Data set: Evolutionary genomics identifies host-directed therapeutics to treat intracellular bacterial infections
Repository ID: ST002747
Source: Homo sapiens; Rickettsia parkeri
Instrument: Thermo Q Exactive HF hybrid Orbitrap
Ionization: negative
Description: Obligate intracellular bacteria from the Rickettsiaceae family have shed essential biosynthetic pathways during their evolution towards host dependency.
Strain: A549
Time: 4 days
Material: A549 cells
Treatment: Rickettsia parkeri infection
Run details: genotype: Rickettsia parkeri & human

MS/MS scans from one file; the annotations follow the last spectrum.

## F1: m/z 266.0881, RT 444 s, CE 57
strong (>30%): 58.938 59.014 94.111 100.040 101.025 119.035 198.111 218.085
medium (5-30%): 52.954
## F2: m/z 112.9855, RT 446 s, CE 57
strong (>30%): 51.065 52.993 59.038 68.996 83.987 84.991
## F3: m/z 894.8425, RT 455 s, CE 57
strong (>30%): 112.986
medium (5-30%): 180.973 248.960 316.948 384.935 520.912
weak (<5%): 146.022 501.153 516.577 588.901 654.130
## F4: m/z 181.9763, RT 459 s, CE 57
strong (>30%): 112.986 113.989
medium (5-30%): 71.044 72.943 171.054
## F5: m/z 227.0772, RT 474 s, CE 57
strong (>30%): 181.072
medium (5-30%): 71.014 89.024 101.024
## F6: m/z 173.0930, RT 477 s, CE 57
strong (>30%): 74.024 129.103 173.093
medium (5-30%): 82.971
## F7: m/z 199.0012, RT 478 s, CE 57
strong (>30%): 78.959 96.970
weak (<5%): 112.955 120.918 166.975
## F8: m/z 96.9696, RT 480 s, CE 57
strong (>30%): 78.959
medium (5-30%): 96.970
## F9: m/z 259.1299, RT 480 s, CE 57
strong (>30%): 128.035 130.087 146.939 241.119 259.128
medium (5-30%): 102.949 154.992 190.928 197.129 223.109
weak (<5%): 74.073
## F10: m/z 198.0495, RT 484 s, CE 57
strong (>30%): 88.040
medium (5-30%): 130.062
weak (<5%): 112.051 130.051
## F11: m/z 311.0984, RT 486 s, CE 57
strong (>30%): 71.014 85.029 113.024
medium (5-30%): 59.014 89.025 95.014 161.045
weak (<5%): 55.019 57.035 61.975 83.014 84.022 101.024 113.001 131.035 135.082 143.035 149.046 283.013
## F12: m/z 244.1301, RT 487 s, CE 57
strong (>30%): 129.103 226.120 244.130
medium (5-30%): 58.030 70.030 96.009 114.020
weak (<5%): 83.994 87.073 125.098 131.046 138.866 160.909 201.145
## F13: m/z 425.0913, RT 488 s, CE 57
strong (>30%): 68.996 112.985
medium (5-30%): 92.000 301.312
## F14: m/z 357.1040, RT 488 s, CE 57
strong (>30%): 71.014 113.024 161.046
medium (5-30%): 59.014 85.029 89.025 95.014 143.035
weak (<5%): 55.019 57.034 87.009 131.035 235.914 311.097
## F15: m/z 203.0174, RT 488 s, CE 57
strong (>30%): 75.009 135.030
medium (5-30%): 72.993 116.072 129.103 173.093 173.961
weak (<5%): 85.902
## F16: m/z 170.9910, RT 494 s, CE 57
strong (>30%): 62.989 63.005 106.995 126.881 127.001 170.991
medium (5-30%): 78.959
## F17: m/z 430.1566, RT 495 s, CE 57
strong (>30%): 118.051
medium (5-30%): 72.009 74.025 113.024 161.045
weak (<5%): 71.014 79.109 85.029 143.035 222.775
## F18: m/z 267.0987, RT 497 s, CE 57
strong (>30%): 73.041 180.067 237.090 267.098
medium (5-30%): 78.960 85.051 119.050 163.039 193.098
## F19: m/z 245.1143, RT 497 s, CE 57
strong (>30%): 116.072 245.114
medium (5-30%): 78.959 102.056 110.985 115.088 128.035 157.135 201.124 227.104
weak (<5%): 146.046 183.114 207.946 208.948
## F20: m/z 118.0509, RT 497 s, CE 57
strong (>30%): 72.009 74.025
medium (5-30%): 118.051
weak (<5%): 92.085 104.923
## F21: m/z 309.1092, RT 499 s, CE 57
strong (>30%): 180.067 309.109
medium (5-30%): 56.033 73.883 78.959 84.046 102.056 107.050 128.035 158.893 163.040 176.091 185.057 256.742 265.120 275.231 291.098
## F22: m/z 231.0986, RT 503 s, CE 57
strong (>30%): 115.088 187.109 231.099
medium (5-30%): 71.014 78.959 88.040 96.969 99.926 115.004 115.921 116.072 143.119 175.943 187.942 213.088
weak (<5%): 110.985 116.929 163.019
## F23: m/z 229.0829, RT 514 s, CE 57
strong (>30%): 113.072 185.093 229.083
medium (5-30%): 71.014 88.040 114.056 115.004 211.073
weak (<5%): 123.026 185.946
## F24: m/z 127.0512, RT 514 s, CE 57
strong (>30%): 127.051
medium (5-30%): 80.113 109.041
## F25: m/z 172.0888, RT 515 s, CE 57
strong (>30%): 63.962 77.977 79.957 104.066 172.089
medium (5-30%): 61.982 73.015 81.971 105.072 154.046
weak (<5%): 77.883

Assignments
F1 (266.0881): Composition C9H16NO8-; not identified further.
Assigned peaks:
59.014 = C2H3O2-
100.040 = C4H6NO2-
101.025 = C4H5O3-
119.035 = C4H7O4-
F2 (112.9855): Ion C2F3O2-, likely [M-H]- of C2HF3O2; structure open.
Assigned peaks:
68.996 = CF3-
84.991 = CF3O-
Candidates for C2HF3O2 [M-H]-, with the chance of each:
Trifluoroacetic acid, O=C(O)C(F)(F)F: 0.46
2,2-difluoro-2-hydroxyacetyl fluoride, O=C(F)C(O)(F)F: 0.21
fluoro 2,2-difluoroacetate, O=C(OF)C(F)F: 0.05
other: 0.28
F3 (894.8425): Unassigned.
F4 (181.9763): Unknown.
F5 (227.0772): Composition C7H15O8-; not identified further. Class: Organooxygen compounds. (p = 1.00).
Assigned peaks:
71.014 = C3H3O2-
89.024 = C3H5O3-
101.024 = C4H5O3-
181.072 = C6H13O6-
F6 (173.0930): Ion C7H13N2O3-, likely [M-H]- of C7H14N2O3; structure open. Class: Carboxylic acids and derivatives. (p = 0.94).
Assigned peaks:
74.024 = C2H4NO2-
129.103 = C6H13N2O-
173.093 = C7H13N2O3- (precursor)
Candidates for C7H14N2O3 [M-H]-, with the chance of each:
val-gly, CC(C)C(N)C(=O)NCC(=O)O: 0.10
CCN(C)CC(=O)NCC(=O)O (in silico): 0.06
CCC(NC)C(=O)NCC(=O)O (in silico): 0.04
2-(5-aminopentanoylamino)acetic acid, NCCCCC(=O)NCC(=O)O (in silico): 0.04
other: 0.76
F7 (199.0012): Ion C4H8O7P-, likely [M-H]- of C4H9O7P; structure open.
Assigned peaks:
78.959 = O3P-
96.970 = H2O4P-
Candidates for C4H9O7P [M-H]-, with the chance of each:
COC(=O)C(O)COP(=O)(O)O (in silico): 0.11
Erythrose 4-phosphate, O=CC(O)C(O)COP(=O)(O)O: 0.10
COC(COP(=O)(O)O)C(=O)O (in silico): 0.05
other: 0.74
F8 (96.9696): Composition H2O4P-; not identified further. Possibly formed in the source.
Assigned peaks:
78.959 = O3P-
96.970 = H2O4P- (precursor)
F9 (259.1299): Neutral formula C11H20N2O5 ([M-H]-); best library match gamma-Glutamylleucine, SMILES CC(C)CC(NC(=O)CCC(N)C(=O)O)C(=O)O. No standard was run, so an isomer is possible. Class: Carboxylic acids and derivatives.
Assigned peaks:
128.035 = C5H6NO3-
130.087 = C6H12NO2-
197.129 = C10H17N2O2-
223.109 = C11H15N2O3-
241.119 = C11H17N2O4-
259.128 = C11H19N2O5- (precursor)
F10 (198.0495): Ion C5H9N3NaO4-, likely [M-H+HCOONa]- of C4H9N3O2; structure open. This ion alone may not settle the call.
Assigned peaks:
88.040 = C3H6NO2-
130.062 = C4H8N3O2-
F11 (311.0984): Ion C11H19O10-, likely [M-H]- of C11H20O10; structure open. Class: Organooxygen compounds.
Assigned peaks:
57.035 = C3H5O-
59.014 = C2H3O2-
71.014 = C3H3O2-
85.029 = C4H5O2-
89.025 = C3H5O3-
95.014 = C5H3O2-
113.024 = C5H5O3-
161.045 = C6H9O5-
Candidates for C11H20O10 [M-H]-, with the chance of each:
Arabino-galactose, OCC1OC(O)C(O)C(OC2OCC(O)C(O)C2O)C1O: 0.14
beta-Gal-(1->3)-Ara, OCC1OC(OC2C(O)COC(O)C2O)C(O)C(O)C1O: 0.04
OCC(O)C1OC(OC2C(O)OCC(O)C2O)C(O)C1O: 0.03
other: 0.79
F12 (244.1301): Composition C10H18N3O4-; not identified further. Class: Carboxylic acids and derivatives. (p = 1.00).
Assigned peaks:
58.030 = C2H4NO-
70.030 = C3H4NO-
96.009 = C4H2NO2-
114.020 = C4H4NO3-
125.098 = C8H13O-
129.103 = C6H13N2O-
131.046 = C4H7N2O3-
226.120 = C10H16N3O3-
244.130 = C10H18N3O4- (precursor)
F13 (425.0913): Composition C13H22NaO14-; not identified further. This ion alone may not settle the call.
Assigned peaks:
68.996 = CH2NaO2-
112.985 = C2H2NaO4-
F14 (357.1040): Composition C12H21O12-; not identified further. (p = 0.99).
Assigned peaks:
59.014 = C2H3O2-
71.014 = C3H3O2-
85.029 = C4H5O2-
89.025 = C3H5O3-
95.014 = C5H3O2-
113.024 = C5H5O3-
143.035 = C6H7O4-
161.046 = C6H9O5-
F15 (203.0174): Composition C5H8NaO7-; not identified further. This ion alone may not settle the call.
Assigned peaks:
72.993 = C2HO3-
75.009 = C2H3O3-
135.030 = C4H7O5-
F16 (170.9910): Ion C4H2F3O4-, likely [M-H]- of C4H3F3O4; structure open. Class: Carboxylic acids and derivatives. (p = 0.90).
Assigned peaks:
62.989 = CFO2-
63.005 = C2HF2-
106.995 = C3HF2O2-
127.001 = C3H2F3O2-
170.991 = C4H2F3O4- (precursor)
Candidates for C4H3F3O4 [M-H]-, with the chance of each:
2-(trifluoromethyl)propanedioic acid, O=C(O)C(C(=O)O)C(F)(F)F: 0.24
2,2,3-trifluorobutanedioic acid, O=C(O)C(F)C(F)(F)C(=O)O: 0.23
other: 0.53
F17 (430.1566): Best ion formula, uncertain: C15H28NO13-. (p = 0.50).
Assigned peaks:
72.009 = C2H2NO2-
74.025 = C2H4NO2-
113.024 = C5H5O3-
118.051 = C4H8NO3-
161.045 = C6H9O5-
F18 (267.0987): Level 2: Ser-Tyr | C12H16N2O5 | [M-H]- | NC(CO)C(=O)NC(Cc1ccc(O)cc1)C(=O)O. Belongs to Organic acids and derivatives / Carboxylic acids and derivatives.
Assigned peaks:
73.041 = C2H5N2O-
119.050 = C8H7O-
163.039 = C9H7O3-
180.067 = C9H10NO3-
193.098 = C10H13N2O2-
267.098 = C12H15N2O5- (precursor)
F19 (245.1143): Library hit: Val-Glu; C10H18N2O5; [M-H]-; CC(C)C(N)C(=O)NC(CCC(=O)O)C(=O)O. Compound class: Organic acids and derivatives / Carboxylic acids and derivatives.
Assigned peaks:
102.056 = C4H8NO2-
115.088 = C5H11N2O-
116.072 = C5H10NO2-
128.035 = C5H6NO3-
146.046 = C5H8NO4-
157.135 = C8H17N2O-
183.114 = C9H15N2O2-
201.124 = C9H17N2O3-
227.104 = C10H15N2O4-
245.114 = C10H17N2O5- (precursor)
F20 (118.0509): Ion C4H8NO3-, likely [M-H]- of C4H9NO3; structure open. Class: Carboxylic acids and derivatives. (p = 0.98).
Assigned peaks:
72.009 = C2H2NO2-
74.025 = C2H4NO2-
118.051 = C4H8NO3- (precursor)
Candidates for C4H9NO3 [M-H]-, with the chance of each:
threonine, CC(O)C(N)C(=O)O: 0.38
2,3-dihydroxybutanamide, CC(O)C(O)C(N)=O: 0.28
O-methylserine, COCC(N)C(=O)O: 0.14
other: 0.20
F21 (309.1092): Composition C14H17N2O6-; not identified further. Class: Carboxylic acids and derivatives.
Assigned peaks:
84.046 = C4H6NO-
102.056 = C4H8NO2-
107.050 = C7H7O-
128.035 = C5H6NO3-
163.040 = C9H7O3-
180.067 = C9H10NO3-
185.057 = C7H9N2O4-
265.120 = C13H17N2O4-
291.098 = C14H15N2O5-
309.109 = C14H17N2O6- (precursor)
F22 (231.0986): Composition C9H15N2O5-; not identified further. Class: Carboxylic acids and derivatives.
Assigned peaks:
71.014 = C3H3O2-
88.040 = C3H6NO2-
115.004 = C4H3O4-
115.088 = C5H11N2O-
116.072 = C5H10NO2-
143.119 = C7H15N2O-
187.109 = C8H15N2O3-
213.088 = C9H13N2O4-
231.099 = C9H15N2O5- (precursor)
F23 (229.0829): Composition C9H13N2O5-; not identified further.
Assigned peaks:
71.014 = C3H3O2-
88.040 = C3H6NO2-
113.072 = C5H9N2O-
114.056 = C5H8NO2-
115.004 = C4H3O4-
185.093 = C8H13N2O3-
211.073 = C9H11N2O4-
229.083 = C9H13N2O5- (precursor)
F24 (127.0512): Composition C5H7N2O2-; not identified further. This ion alone may not settle the call. (p = 0.95).
Assigned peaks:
109.041 = C5H5N2O-
127.051 = C5H7N2O2- (precursor)
F25 (172.0888): No annotation.
